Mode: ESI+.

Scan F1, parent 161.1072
55.054;4 "C4H7+ loss of C6H6N2"
78.930;5
91.054;8 "C7H7+ loss of C3H6N2"
98.874;4
105.070;15 "C8H9+ loss of C2H4N2"
119.086;6 "C9H11+ loss of CH2N2"
133.101;5
146.084;100 "C9H10N2+•"
161.107;66 "precursor"
The ion is C10H13N2+. Observed at 16.0 min.

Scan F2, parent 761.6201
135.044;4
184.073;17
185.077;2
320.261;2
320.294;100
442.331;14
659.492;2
Not annotated. Observed at 16.1 min.

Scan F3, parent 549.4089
95.085;41 "C7H11+"
105.070;38 "C8H9+"
107.085;55 "C8H11+"
109.101;42 "C8H13+"
119.085;69 "C9H11+"
121.101;58 "C9H13+"
133.101;100 "C10H13+"
135.117;69 "C10H15+"
145.101;62 "C11H13+"
157.101;45 "C12H13+"
Tentative composition C40H53O+. Observed at 16.0 min.

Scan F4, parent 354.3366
69.070;3
70.065;7 "C4H8N+"
72.080;72 "C4H10N+"
98.060;100 "C5H8NO+"
126.091;2
140.107;9 "C8H14NO+"
154.122;7 "C9H16NO+"
168.138;5 "C10H18NO+ loss of C12H26O"
182.154;3
336.326;47 "C22H42NO+ loss of H2O"
Ion C22H44NO2+, likely [M+H]+ of C22H43NO2; structure open. Observed at 16.2 min.
Ranked candidates for C22H43NO2 [M+H]+: 12-hydroxy-1-pyrrolidin-1-yloctadecan-1-one, CCCCCCC(O)CCCCCCCCCCC(=O)N1CCCC1 (21%) | none of these (79%)

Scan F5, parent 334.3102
67.054;15 "C5H7+"
69.070;12 "C5H9+"
70.065;13 "C4H8N+"
72.081;95 "C4H10N+"
81.070;22 "C6H9+"
95.086;21 "C7H11+"
98.060;100 "C5H8NO+"
109.101;9 "C8H13+"
124.076;10 "C7H10NO+"
334.311;95 "precursor"
The ion is C22H40NO+. Observed at 16.0 min.

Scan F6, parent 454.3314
69.070;15 "C5H9+"
84.081;33 "C5H10N+"
86.096;100 "C5H12N+"
98.096;16 "C6H12N+"
112.076;54 "C6H10NO+"
131.049;6 "C9H7O+"
135.044;75 "C8H7O2+"
161.060;8 "C10H9O2+"
175.076;7 "C11H11O2+"
454.331;19 "precursor"
The ion is C29H44NO3+. Observed at 16.2 min.

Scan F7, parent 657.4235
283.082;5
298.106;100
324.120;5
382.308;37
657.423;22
Not annotated. Observed at 16.1 min.

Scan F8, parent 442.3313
70.065;37 "C4H8N+"
72.080;94 "C4H10N+"
84.080;34 "C5H10N+"
98.060;11 "C5H8NO+"
135.044;100 "C8H7O2+"
161.059;2
177.091;3
320.295;12 "C21H38NO+ loss of C7H6O2"
442.332;21 "precursor"
Ion C28H44NO3+, likely [M+H]+ of C28H43NO3; structure open. Observed at 16.1 min.
Ranked candidates for C28H43NO3 [M+H]+: O=C(CCCCCCCCCCCCCCC=Cc1ccc2c(c1)OCO2)N1CCCC1 (in silico) (19%) | none of these (81%)

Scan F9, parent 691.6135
84.080;13 "C5H10N+"
86.096;66 "C5H12N+"
95.085;6 "C7H11+"
112.075;24 "C6H10NO+"
154.122;10 "C9H16NO+"
168.138;10 "C10H18NO+"
182.154;5 "C11H20NO+"
334.310;9 "C22H40NO+"
346.310;100 "C23H40NO+"
358.309;10
The ion is C46H79N2O2+. Class: Piperidines. Observed at 16.0 min.

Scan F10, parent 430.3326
84.080;15 "C5H10N+"
86.096;100 "C5H12N+"
98.096;71 "C6H12N+"
135.044;7 "C8H7O2+"
430.331;24 "precursor"
Ion C27H44NO3+, likely [M+H]+ of C27H43NO3; structure open. Observed at 16.1 min.
Ranked candidates for C27H43NO3 [M+H]+: O=C(CCCCCCCCCCCCCCc1ccc2c(c1)OCO2)N1CCCCC1 (in silico) (17%) | none of these (83%)

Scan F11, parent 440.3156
70.065;16 "C4H8N+"
72.081;61 "C4H10N+"
84.081;40 "C5H10N+"
98.060;19 "C5H8NO+"
135.044;100 "C8H7O2+"
161.060;12 "C10H9O2+"
163.075;4
175.075;5 "C11H11O2+"
318.279;8 "C21H36NO+ loss of C7H6O2"
440.315;8 "precursor"
Ion C28H42NO3+, likely [M+H]+ of C28H41NO3; structure open. Observed at 15.9 min.

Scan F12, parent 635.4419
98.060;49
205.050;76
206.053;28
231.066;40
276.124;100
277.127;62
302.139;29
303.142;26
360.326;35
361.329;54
No confident match or formula. Observed at 16.1 min.

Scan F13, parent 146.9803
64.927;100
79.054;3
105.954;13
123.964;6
Unknown. Observed at 16.1 min.

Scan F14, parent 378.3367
67.054;5 "C5H7+"
70.065;13 "C4H8N+"
72.080;100 "C4H10N+"
81.070;7 "C6H9+"
95.085;9 "C7H11+"
98.060;76 "C5H8NO+"
114.091;5 "C6H12NO+"
140.107;8 "C8H14NO+"
154.122;6 "C9H16NO+"
360.326;11 "C24H42NO+ loss of H2O"
Ion C24H44NO2+, likely [M+H]+ of C24H43NO2; structure open. Observed at 15.9 min.

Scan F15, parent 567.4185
81.070;49 "C6H9+"
93.070;61 "C7H9+"
105.070;83 "C8H9+"
107.086;53 "C8H11+"
119.086;100 "C9H11+"
121.101;71 "C9H13+"
133.101;79 "C10H13+"
145.101;85 "C11H13+"
147.117;65 "C11H15+"
157.101;52 "C12H13+"
The ion is C40H55O2+. Observed at 16.2 min.

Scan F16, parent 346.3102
67.054;11 "C5H7+"
69.070;23 "C5H9+"
81.070;11 "C6H9+"
84.081;19 "C5H10N+"
86.096;100 "C5H12N+"
93.070;6 "C7H9+"
95.086;11 "C7H11+"
112.076;72 "C6H10NO+"
154.123;12 "C9H16NO+ loss of C14H24"
168.139;9 "C10H18NO+ loss of C13H22"
The ion is C23H40NO+. Observed at 16.0 min.

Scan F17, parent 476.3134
119.085;8 "C9H11+"
133.101;8 "C10H13+"
145.101;12 "C11H13+"
147.092;13
148.076;100 "C9H10NO+"
159.116;9 "C12H15+"
165.102;38
171.116;10 "C13H15+"
309.326;20
476.313;29 "precursor"
Ion C29H43NNaO3+, likely [M+Na]+ of C29H43NO3; structure open. Another ion of the same compound would help confirm this. Observed at 16.2 min.

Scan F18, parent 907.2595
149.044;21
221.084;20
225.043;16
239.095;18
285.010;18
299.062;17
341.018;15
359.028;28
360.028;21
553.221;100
Not annotated. Observed at 16.1 min.

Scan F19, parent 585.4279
93.070;66 "C7H9+"
105.070;63 "C8H9+"
107.085;54 "C8H11+"
119.085;92 "C9H11+"
121.101;98 "C9H13+"
133.101;77 "C10H13+"
145.101;100 "C11H13+"
157.101;59 "C12H13+"
159.117;58 "C12H15+"
167.107;83
Tentative: Antheraxanthin (C40H56O3, [M+H]+), CC(C=CC=C(C)C=CC1=C(C)CC(O)CC1(C)C)=CC=CC=C(C)C=CC=C(C)C=CC12OC1(C)CC(O)CC2(C)C, or a close isomer. Observed at 15.9 min.

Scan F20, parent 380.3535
69.070;4
70.065;10 "C4H8N+"
72.081;87 "C4H10N+"
95.085;4
98.060;100 "C5H8NO+"
140.107;7 "C8H14NO+"
154.123;7 "C9H16NO+"
168.139;6 "C10H18NO+"
182.154;5 "C11H20NO+ loss of C13H26O"
362.341;35 "C24H44NO+ loss of H2O"
The ion is C24H46NO2+. Observed at 16.3 min.

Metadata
Organism or sample type: Piper
Instrument: Orbitrap ID-X
Preparation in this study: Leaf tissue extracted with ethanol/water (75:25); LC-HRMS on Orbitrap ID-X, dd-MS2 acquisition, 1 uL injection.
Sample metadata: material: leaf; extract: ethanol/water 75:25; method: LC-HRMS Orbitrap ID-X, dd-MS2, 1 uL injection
Title: Piper Plants LC-HRMS Screening
MassIVE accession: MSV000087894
